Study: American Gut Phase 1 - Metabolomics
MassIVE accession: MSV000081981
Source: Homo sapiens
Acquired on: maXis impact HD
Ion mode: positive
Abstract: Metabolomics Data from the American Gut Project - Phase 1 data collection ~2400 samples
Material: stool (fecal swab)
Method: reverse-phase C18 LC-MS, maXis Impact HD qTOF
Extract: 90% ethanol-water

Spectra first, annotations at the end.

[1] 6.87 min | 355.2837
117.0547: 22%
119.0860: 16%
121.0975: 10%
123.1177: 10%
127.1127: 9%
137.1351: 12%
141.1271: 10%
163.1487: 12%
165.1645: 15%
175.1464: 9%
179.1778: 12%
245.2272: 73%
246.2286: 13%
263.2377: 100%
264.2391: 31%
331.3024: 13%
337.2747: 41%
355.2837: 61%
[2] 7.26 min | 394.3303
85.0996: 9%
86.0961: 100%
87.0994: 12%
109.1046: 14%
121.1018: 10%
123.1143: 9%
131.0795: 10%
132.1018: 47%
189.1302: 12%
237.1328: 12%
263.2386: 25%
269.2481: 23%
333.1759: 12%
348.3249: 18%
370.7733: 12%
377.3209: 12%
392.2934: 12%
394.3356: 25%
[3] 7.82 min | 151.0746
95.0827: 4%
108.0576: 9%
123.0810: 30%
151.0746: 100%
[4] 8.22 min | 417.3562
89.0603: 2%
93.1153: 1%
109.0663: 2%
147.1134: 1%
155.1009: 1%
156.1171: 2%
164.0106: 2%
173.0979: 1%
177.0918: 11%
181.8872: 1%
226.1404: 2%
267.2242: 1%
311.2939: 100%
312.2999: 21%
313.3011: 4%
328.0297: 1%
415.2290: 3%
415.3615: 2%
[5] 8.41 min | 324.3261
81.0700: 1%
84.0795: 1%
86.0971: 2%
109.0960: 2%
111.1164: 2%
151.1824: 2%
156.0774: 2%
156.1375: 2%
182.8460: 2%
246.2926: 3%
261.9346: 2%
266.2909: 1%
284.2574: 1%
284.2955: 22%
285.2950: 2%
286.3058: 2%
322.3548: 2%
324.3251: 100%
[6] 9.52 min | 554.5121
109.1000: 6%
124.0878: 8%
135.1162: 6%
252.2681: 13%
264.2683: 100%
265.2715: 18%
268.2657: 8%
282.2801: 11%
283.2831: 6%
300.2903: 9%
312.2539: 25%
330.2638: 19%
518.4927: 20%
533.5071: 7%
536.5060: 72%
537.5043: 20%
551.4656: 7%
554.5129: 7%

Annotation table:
1 (355.2837): [M+H]+ of C21H38O4. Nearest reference: MG 18:2; the fit is partial. Compound class: monoacylglycerol.
2 (394.3303): The ion is C24H44NO3+. Class: Carboxylic acids and derivatives.
3 (151.0746): The ion is C9H11O2+.
4 (417.3562): C24H49O5+; most likely C24H48O5 as [M+H]+. No structure assigned. Class: Fatty Acyls.
Ranked candidates for C24H48O5 [M+H]+: 0.49 2-[2-(2-hydroxyethoxy)ethoxy]ethyl octadecanoate, CCCCCCCCCCCCCCCCCC(=O)OCCOCCOCCO; 0.04 2-[2-(2-hydroxyethoxy)ethoxy]ethyl 16-methylheptadecanoate, CC(C)CCCCCCCCCCCCCCC(=O)OCCOCCOCCO; 0.47 other
5 (324.3261): The ion is C21H42NO+.
6 (554.5121): C34H68NO4+; most likely C34H67NO4 as [M+H]+. No structure assigned. Class: Sphingolipids.
